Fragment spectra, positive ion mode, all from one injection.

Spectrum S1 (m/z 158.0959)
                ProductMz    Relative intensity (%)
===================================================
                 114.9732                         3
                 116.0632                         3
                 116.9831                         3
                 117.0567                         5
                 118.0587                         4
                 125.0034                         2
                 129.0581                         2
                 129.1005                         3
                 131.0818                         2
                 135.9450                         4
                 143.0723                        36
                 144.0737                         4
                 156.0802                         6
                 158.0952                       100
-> C11H12N+; most likely C11H11N as [M+H]+. No structure assigned. Retention 2.2 min.
Assigned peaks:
- m/z 158.0952 precursor
- m/z 143.0723 C10H9N+•
- m/z 117.0567 C8H7N+•

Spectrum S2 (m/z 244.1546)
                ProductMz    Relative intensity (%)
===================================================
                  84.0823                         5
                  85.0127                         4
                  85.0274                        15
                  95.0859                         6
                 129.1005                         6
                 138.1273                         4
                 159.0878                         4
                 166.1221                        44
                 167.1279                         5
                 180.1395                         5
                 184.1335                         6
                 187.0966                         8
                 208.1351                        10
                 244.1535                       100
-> Composition C12H22NO4+; not identified further. Retention 2.1 min.
Assigned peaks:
- m/z 244.1535 precursor
- m/z 187.0966 C9H15O4+ (loss of C3H7N)
- m/z 184.1335 C10H18NO2+ (loss of C2H4O2)
- m/z 166.1221 C10H16NO+ (loss of C2H6O3)
- m/z 138.1273 C9H16N+
- m/z 95.0859 C7H11+
- m/z 85.0274 C4H5O2+

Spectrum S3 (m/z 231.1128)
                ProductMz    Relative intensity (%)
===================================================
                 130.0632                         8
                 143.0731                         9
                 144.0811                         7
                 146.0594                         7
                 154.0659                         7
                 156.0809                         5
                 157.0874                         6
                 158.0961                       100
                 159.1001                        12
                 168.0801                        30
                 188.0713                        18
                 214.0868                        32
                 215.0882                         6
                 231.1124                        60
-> Tetrahydroharman-3-carboxylic acid, C13H14N2O2, [M+H]+, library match (level 2). SMILES c1ccc2c3c([nH]c2c1)C(C)NC(C(=O)O)C3 Isomers are not excluded. Retention 2.2 min.
Assigned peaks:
- m/z 231.1124 precursor
- m/z 214.0868 C13H12NO2+ (loss of NH3)
- m/z 168.0801 C12H10N+ (loss of CH5NO2)
- m/z 158.0961 C11H12N+ (loss of C2H3NO2)
- m/z 156.0809 C11H10N+ (loss of C2H5NO2)
- m/z 146.0594 C9H8NO+ (loss of C4H7NO)
- m/z 144.0811 C10H10N+ (loss of C3H5NO2)

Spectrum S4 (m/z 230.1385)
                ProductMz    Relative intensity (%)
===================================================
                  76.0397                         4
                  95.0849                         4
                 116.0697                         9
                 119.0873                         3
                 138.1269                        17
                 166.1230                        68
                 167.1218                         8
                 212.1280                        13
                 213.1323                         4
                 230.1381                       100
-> C11H20NO4+; most likely C11H19NO4 as [M+H]+. No structure assigned. Likely class: Carboxylic acids and derivatives. Retention 2.0 min.
Assigned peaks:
- m/z 230.1381 precursor
- m/z 212.1280 C11H18NO3+ (loss of H2O)
- m/z 166.1230 C10H16NO+ (loss of CH2O2 + H2O)
- m/z 138.1269 C9H16N+ (loss of C2H4O4)
- m/z 116.0697 C5H10NO2+
- m/z 95.0849 C7H11+
- m/z 76.0397 C2H6NO2+
Candidates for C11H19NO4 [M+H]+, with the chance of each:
- 13% O=C(O)CNCC1(CC(=O)O)CCCCC1 (in silico)
- 3% CCCCCCC(=CC(=O)O)NCC(=O)O (in silico)
- 84% none of these

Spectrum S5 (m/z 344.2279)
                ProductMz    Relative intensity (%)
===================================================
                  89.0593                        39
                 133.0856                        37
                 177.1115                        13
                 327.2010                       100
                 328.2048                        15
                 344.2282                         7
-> Best structure, with high confidence: heptaethylene glycol, OCCOCCOCCOCCOCCOCCOCCO (C14H30O8, [M+NH4]+). Retention 2.3 min.
Assigned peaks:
- m/z 344.2282 precursor
- m/z 327.2010 C14H31O8+ (loss of NH3)
- m/z 177.1115 C8H17O4+ from *CCOCCOCCOCCO
- m/z 133.0856 C6H13O3+ from *CCOCCOCCO
- m/z 89.0593 C4H9O2+ from *CCOCCO
Candidates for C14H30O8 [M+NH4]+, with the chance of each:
- 97% heptaethylene glycol, OCCOCCOCCOCCOCCOCCOCCO
- 3% none of these

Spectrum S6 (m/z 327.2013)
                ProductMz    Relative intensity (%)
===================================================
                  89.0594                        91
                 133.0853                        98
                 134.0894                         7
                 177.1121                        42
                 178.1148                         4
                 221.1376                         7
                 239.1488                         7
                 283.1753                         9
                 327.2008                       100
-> Composition C14H31O8+; not identified further. Retention 2.4 min.
Assigned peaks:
- m/z 327.2008 precursor
- m/z 283.1753 C12H27O7+ (loss of C2H4O)
- m/z 239.1488 C10H23O6+ (loss of C4H8O2)
- m/z 221.1376 C10H21O5+
- m/z 177.1121 C8H17O4+
- m/z 133.0853 C6H13O3+
- m/z 89.0594 C4H9O2+

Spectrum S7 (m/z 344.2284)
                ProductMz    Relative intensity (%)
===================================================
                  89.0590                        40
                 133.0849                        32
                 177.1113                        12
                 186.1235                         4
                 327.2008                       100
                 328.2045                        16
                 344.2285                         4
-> Best structure, with high confidence: heptaethylene glycol, OCCOCCOCCOCCOCCOCCOCCO (C14H30O8, [M+NH4]+). Retention 2.3 min.
Assigned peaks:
- m/z 344.2285 precursor
- m/z 327.2008 C14H31O8+ (loss of NH3)
- m/z 177.1113 C8H17O4+ from *CCOCCOCCOCCO
- m/z 133.0849 C6H13O3+ from *CCOCCOCCO
- m/z 89.0590 C4H9O2+ from *CCOCCO
Candidates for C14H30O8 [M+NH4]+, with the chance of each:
- 97% heptaethylene glycol, OCCOCCOCCOCCOCCOCCOCCO
- 3% none of these

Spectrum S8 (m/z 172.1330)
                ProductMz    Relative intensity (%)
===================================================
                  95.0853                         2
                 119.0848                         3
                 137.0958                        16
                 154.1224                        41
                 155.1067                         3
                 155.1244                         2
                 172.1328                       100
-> gabapentin, C9H17NO2, [M+H]+, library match (level 2). SMILES NCC1(CC(=O)O)CCCCC1. Retention 1.6 min.
Assigned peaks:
- m/z 172.1328 precursor
- m/z 155.1067 C9H15O2+ (loss of NH3)
- m/z 154.1224 C9H16NO+ (loss of H2O)
- m/z 137.0958 C9H13O+ (loss of H2O + NH3)
- m/z 119.0848 C9H11+ (loss of 2 H2O + NH3)
- m/z 95.0853 C7H11+ (loss of C2H7NO2)

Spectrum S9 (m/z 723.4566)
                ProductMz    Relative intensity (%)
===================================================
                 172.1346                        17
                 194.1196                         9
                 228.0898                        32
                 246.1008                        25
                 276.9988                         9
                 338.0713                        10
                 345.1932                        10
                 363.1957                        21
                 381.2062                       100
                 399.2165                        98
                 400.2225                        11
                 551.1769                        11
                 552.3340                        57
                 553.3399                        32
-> Unknown. Retention 1.7 min.

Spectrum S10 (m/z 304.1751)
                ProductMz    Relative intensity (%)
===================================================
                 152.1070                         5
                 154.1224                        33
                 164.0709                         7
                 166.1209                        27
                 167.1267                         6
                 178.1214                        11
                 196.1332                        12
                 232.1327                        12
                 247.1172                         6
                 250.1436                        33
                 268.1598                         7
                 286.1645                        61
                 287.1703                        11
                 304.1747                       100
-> C14H26NO6+; most likely C14H25NO6 as [M+H]+. No structure assigned. Retention 2.1 min.
Assigned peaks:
- m/z 304.1747 precursor
- m/z 286.1645 C14H24NO5+ (loss of H2O)
- m/z 250.1436 C14H20NO3+ (loss of 3 H2O)
- m/z 247.1172 C11H19O6+ (loss of C3H7N)
- m/z 232.1327 C14H18NO2+ (loss of H8O4)
- m/z 196.1332 C11H18NO2+
- m/z 178.1214 C11H16NO+
- m/z 164.0709 C9H10NO2+
- m/z 154.1224 C9H16NO+
- m/z 152.1070 C9H14NO+
Candidates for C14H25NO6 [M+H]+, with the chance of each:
- 14% O=C(O)CC1(CNCC2(O)OCC(O)C2O)CCCCC1 (in silico)
- 3% CC(C)CC1CC(=O)N(CC2(O)OCC(O)C(O)C2O)C1
- 83% none of these

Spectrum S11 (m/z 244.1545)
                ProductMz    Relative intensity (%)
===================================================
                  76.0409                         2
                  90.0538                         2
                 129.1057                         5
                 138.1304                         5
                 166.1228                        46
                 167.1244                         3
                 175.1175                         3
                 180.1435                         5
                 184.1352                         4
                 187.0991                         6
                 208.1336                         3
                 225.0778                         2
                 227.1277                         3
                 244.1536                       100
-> Composition C12H22NO4+; not identified further. Retention 2.1 min.
Assigned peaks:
- m/z 244.1536 precursor
- m/z 227.1277 C12H19O4+ (loss of NH3)
- m/z 208.1336 C12H18NO2+ (loss of 2 H2O)
- m/z 166.1228 C10H16NO+ (loss of C2H6O3)
- m/z 90.0538 C3H8NO2+

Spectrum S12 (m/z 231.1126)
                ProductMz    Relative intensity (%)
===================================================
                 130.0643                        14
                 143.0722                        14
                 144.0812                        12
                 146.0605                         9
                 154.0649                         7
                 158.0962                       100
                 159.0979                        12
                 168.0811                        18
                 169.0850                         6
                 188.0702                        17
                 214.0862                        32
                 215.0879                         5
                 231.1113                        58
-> [M+H]+, C13H14N2O2, CC1NC(C(=O)O)Cc2c1[nH]c1ccccc21, Tetrahydroharman-3-carboxylic acid [level 2] Regioisomers cannot be ruled out by MS2. Retention 2.2 min.
Assigned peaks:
- m/z 231.1113 precursor
- m/z 214.0862 C13H12NO2+ (loss of NH3)
- m/z 188.0702 C11H10NO2+ (loss of C2H5N)
- m/z 168.0811 C12H10N+ (loss of CH5NO2)
- m/z 158.0962 C11H12N+ (loss of C2H3NO2)
- m/z 154.0649 C11H8N+ (loss of C2H7NO2)
- m/z 146.0605 C9H8NO+ (loss of C4H7NO)
- m/z 144.0812 C10H10N+ (loss of C3H5NO2)
- m/z 143.0722 C10H9N+•
- m/z 130.0643 C9H8N+ indolylmethyl (quinolinium)

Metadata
Organism or sample type: Homo sapiens
MS platform: maXis
Study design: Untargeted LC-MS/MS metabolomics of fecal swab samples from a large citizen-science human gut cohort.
Clinical group: healthy
Extract: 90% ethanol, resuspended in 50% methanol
Material: feces
Study: AmericanGut3K dataset
MassIVE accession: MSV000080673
